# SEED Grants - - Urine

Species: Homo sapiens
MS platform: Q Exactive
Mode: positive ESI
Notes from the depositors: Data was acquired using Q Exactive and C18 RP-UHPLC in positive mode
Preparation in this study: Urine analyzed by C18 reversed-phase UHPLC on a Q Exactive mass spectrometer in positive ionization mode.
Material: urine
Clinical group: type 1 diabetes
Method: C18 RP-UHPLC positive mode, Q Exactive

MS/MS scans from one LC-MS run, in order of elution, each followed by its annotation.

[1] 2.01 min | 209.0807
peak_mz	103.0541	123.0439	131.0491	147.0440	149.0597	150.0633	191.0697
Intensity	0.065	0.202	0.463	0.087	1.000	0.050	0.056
ann	C8H7+	C7H7O2+ loss of C4H6O2	C9H7O+ loss of C2H6O3	C9H7O2+ loss of C2H6O2	C9H9O2+ loss of C2H4O2	-	C11H11O3+ loss of H2O
-> The ion is C11H13O4+.

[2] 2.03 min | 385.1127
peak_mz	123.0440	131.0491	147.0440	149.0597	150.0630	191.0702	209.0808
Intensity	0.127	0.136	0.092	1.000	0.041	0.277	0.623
ann	C7H7O2+	C9H7O+	C9H7O2+	C9H9O2+	-	C11H11O3+	C11H13O4+
-> The ion is C17H21O10+.

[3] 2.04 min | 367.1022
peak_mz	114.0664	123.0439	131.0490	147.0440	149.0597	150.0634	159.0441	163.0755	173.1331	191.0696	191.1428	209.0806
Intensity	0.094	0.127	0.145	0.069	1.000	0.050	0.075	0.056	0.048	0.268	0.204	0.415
ann	-	C7H7O2+	C9H7O+	C9H7O2+	C9H9O2+	-	C10H7O2+	C10H11O2+	C13H17+	C11H11O3+	-	C11H13O4+
-> Ion formula probably C17H19O9+.

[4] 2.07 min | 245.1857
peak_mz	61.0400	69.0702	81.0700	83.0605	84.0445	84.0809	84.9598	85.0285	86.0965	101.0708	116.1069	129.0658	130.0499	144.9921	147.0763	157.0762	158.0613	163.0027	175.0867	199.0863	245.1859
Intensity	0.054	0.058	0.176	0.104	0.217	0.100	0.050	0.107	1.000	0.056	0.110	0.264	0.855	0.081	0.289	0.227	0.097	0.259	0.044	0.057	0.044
ann	-	C5H9+	C6H9+	C4H7N2+	C4H6NO+	C5H10N+	-	C4H5O2+	C5H12N+	C4H9N2O+	C6H14NO+	C5H9N2O2+	C5H8NO3+	-	C5H11N2O3+ loss of C7H14	-	-	-	-	-	C12H25N2O3+ (precursor)
-> Ion C12H25N2O3+, likely [M+H]+ of C12H24N2O3; structure open. Class: Carboxylic acids and derivatives.

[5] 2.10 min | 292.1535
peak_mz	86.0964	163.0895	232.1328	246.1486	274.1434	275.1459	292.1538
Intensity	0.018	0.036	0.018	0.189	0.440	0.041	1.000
ann	C5H12N+	-	C14H18NO2+ loss of C2H4O2	C15H20NO2+ loss of CH2O2	C16H20NO3+ loss of H2O	-	C16H22NO4+ (precursor)
-> Ion C16H22NO4+, likely [M+H]+ of C16H21NO4; structure open.
Candidates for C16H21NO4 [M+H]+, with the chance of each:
  O=C1CC2CC3C(=O)C4(O)N5CCCC13C4(C2)C(O)CC5: 21%
  O=C1C=C2C(O)(CCCN3CCC4=CCC(O)CC423)CO1: 4%
  other: 75%

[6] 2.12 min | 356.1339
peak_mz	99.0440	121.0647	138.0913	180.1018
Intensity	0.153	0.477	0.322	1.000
ann	C5H7O2+	C8H9O+	C8H12NO+	C10H14NO2+
-> Ion C16H22NO8+, likely [M+H]+ of C16H21NO8; structure open. Class: Organooxygen compounds.
Candidates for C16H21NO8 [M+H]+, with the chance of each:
  CC(=O)NCCc1ccc(OC2OC(C(=O)O)C(O)C(O)C2O)cc1 (in silico): 21%
  other: 79%

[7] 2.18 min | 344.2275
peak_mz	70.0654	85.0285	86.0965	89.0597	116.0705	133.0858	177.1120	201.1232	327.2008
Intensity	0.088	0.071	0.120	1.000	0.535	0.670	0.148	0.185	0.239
ann	-	C4H5O2+	-	C4H9O2+	-	C6H13O3+	C8H17O4+	-	C14H31O8+ loss of NH3
-> The ion is C14H34NO8+. Class: Organooxygen compounds.

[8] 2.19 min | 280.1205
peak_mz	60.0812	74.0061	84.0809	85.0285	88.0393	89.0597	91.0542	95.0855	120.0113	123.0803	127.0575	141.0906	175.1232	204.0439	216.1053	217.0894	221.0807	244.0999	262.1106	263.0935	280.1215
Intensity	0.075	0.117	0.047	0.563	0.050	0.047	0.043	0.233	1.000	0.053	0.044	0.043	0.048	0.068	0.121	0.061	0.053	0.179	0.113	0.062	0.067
ann	C3H10N+	C2H4NS+	C5H10N+	C4H5O2+	C3H6NO2+	C4H9O2+	C7H7+	C7H11+	C3H6NO2S+	C8H11O+	C7H11S+	C8H13O2+	-	-	C10H18NO2S+ loss of CH2O2 + H2O	C10H17O3S+ loss of CH5NO2	-	C11H18NO3S+ loss of 2 H2O	C11H20NO4S+ loss of H2O	C11H19O5S+ loss of NH3	C11H22NO5S+ (precursor)
-> Ion C11H22NO5S+, likely [M+H]+ of C11H21NO5S; structure open. Class: Carboxylic acids and derivatives.
Candidates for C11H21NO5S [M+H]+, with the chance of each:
  CCCCCC(O)C(SCC(N)C(=O)O)C(=O)O (in silico): 15%
  other: 85%

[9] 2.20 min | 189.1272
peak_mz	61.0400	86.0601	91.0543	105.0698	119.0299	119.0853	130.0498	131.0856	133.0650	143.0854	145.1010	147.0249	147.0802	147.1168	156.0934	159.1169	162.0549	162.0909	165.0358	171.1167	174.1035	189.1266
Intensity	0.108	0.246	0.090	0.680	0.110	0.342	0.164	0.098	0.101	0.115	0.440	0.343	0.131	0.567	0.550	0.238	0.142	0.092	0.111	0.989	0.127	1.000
ann	-	-	C7H7+ loss of C6H10O	C8H9+ loss of C5H8O	-	C9H11+ loss of C4H6O	-	C10H11+ loss of C3H6O	C9H9O+ loss of C4H8	C11H11+ loss of C2H6O	C11H13+ loss of C2H4O	-	C10H11O+ loss of C3H6	C11H15+ loss of C2H2O	C12H12+•	C12H15+ loss of CH2O	-	-	-	C13H15+ loss of H2O	C12H14O+•	C13H17O+ (precursor)
-> The ion is C13H17O+.

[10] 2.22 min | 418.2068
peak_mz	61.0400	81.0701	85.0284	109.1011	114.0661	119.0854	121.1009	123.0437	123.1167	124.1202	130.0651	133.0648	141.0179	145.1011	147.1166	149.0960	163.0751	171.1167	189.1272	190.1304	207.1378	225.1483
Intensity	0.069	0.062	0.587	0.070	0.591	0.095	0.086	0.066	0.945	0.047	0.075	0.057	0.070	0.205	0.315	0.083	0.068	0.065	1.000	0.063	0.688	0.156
ann	-	C6H9+	C4H5O2+	C8H13+	-	C9H11+	C9H13+	C7H7O2+	C9H15+	-	-	C9H9O+	C6H5O4+	C11H13+	C11H15+	C10H13O+	C10H11O2+	C13H15+	C13H17O+	-	C13H19O2+	C13H21O3+
-> Ion C19H32NO9+, likely [M+NH4]+ of C19H28O9; structure open.

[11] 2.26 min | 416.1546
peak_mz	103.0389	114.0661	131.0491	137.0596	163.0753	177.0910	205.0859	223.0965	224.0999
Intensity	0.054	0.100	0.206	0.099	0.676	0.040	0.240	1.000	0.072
ann	C4H7O3+	-	C9H7O+	C8H9O2+	C10H11O2+	C11H13O2+	C12H13O3+	C12H15O4+	-
-> Ion C18H26NO10+, likely [M+NH4]+ of C18H22O10; structure open. Class: Organooxygen compounds.
Candidates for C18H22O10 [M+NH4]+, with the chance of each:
  COc1cc(CC2CCC(=O)O2)ccc1OC1OC(C(=O)O)C(O)C(O)C1O: 25%
  COc1ccc(CC2CCC(=O)O2)cc1OC1OC(C(=O)O)C(O)C(O)C1O: 7%
  other: 68%

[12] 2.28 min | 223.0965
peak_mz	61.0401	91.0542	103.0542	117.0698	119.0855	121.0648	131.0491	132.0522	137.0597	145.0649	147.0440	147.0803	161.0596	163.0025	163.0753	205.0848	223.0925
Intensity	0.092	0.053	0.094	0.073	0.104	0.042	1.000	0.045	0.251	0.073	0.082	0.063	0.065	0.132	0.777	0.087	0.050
ann	-	C7H7+	C8H7+	C9H9+	C9H11+	C8H9O+	C9H7O+ loss of C3H8O3	-	C8H9O2+ loss of C4H6O2	C10H9O+ loss of C2H6O3	C9H7O2+ loss of C3H8O2	C10H11O+ loss of C2H4O3	C10H9O2+ loss of C2H6O2	-	C10H11O2+ loss of C2H4O2	C12H13O3+ loss of H2O	-
-> The ion is C12H15O4+.

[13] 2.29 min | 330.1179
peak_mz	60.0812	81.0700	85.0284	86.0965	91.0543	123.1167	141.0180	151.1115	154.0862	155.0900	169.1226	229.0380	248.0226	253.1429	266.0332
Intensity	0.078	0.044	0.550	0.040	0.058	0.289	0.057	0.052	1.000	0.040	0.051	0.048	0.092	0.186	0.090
ann	C3H10N+	C6H9+	C4H5O2+	C5H12N+	C7H7+	C9H15+	C6H5O4+	C10H15O+	C8H12NO2+	-	C10H17O2+	-	-	-	-
-> Ion C14H20NO8+, likely [M+H]+ of C14H19NO8; structure open.

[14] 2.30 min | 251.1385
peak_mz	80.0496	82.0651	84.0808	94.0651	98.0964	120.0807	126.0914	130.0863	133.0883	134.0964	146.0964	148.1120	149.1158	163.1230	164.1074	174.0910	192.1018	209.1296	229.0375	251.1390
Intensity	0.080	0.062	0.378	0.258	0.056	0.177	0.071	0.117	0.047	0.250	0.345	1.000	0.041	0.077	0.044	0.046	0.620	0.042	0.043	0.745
ann	C5H6N+	C5H8N+	C5H10N+	C6H8N+	C6H12N+	C8H10N+	C7H12NO+	C6H12NO2+	-	C9H12N+	C10H12N+	C10H14N+	-	C10H15N2+ loss of C3H4O3	C10H14NO+ loss of C3H5NO2	C11H12NO+ loss of C2H7NO2	C11H14NO2+ loss of C2H5NO	-	-	C13H19N2O3+ (precursor)
-> The ion is C13H19N2O3+.

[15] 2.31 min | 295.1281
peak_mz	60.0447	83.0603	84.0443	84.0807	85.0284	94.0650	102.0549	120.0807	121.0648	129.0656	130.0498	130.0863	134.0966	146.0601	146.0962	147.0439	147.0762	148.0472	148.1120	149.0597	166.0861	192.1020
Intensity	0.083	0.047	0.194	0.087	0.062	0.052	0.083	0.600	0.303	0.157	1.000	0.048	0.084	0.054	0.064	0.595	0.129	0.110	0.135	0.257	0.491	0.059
ann	-	C4H7N2+	C4H6NO+	C5H10N+	-	-	C4H8NO2+	C8H10N+	C8H9O+	C5H9N2O2+	C5H8NO3+	-	-	-	-	C9H7O2+	C5H11N2O3+	-	-	C9H9O2+	C9H12NO2+	-
-> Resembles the [M+H]+ spectrum of FA 9:4 amide of glutamine (m/z 279.1339); the precursor differs by +O. 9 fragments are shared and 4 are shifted. Likely C14H18N2O5, observed as [M+H]+. Treat the relationship as a lead only.

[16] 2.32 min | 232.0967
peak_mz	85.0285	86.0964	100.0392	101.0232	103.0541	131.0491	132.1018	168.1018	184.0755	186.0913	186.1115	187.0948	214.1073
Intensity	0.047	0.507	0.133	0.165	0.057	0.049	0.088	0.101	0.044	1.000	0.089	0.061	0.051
ann	C4H5O2+	-	C4H6NO2+	C4H5O3+	C8H7+	C9H7O+	-	-	C12H10NO+ loss of CH4O2	C12H12NO+ loss of CH2O2	-	-	-
-> The ion is C13H14NO3+.
Candidates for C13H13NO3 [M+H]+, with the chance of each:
  O=C(O)C(Cc1ccccc1)N1CC=CC1=O (in silico): 8%
  2-(furan-2-ylamino)-3-phenylpropanoic acid, O=C(O)C(Cc1ccccc1)Nc1ccco1: 4%
  other: 88%

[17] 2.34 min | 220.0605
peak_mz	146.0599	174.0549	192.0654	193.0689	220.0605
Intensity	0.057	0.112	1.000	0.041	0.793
ann	C9H8NO+ loss of C2H2O3	C10H8NO2+ loss of CH2O2	C10H10NO3+ loss of CO	-	C11H10NO4+ (precursor)
-> The ion is C11H10NO4+. Class: Quinolines and derivatives.

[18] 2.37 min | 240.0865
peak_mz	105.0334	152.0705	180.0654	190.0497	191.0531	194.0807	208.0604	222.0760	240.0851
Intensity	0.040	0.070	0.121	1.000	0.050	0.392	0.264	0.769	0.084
ann	C7H5O+	C8H10NO2+ loss of C3H4O3	C9H10NO3+ loss of C2H4O2	C10H8NO3+ loss of CH6O2	-	C10H12NO3+ loss of CH2O2	C10H10NO4+ loss of CH4O	C11H12NO4+ loss of H2O	C11H14NO5+ (precursor)
-> Ion C11H14NO5+, likely [M+H]+ of C11H13NO5; structure open.
Candidates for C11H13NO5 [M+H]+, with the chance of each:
  monocillinol B, C=C1OC2C=C(C(=O)OC)CC(O)C2NC1=O: 28%
  other: 72%

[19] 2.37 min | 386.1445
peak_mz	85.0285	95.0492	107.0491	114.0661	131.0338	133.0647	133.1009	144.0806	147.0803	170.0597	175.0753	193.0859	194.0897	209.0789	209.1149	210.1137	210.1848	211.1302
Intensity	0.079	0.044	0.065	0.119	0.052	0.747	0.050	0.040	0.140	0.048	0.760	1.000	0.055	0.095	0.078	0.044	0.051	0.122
ann	C4H5O2+	C6H7O+	C7H7O+	-	C5H7O4+	C9H9O+	C10H13+	-	C10H11O+	C11H8NO+	C11H11O2+	C11H13O3+	-	-	-	-	-	-
-> Ion C17H24NO9+, likely [M+NH4]+ of C17H20O9; structure open.

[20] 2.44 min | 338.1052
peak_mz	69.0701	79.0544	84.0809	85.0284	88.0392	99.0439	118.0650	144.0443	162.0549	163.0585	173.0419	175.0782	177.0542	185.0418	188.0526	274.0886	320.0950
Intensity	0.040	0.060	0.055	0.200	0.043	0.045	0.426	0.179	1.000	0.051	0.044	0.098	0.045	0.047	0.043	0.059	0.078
ann	C5H9+	C6H7+	C5H10N+	C4H5O2+	C3H6NO2+	C5H7O2+	C8H8N+	C9H6NO+	C9H8NO2+	-	C11H9S+	C8H15O2S+	C10H9O3+	C12H9S+	C11H10NS+	C15H16NO2S+ loss of CH2O2 + H2O	C16H18NO4S+ loss of H2O
-> Ion formula probably C16H20NO5S+.
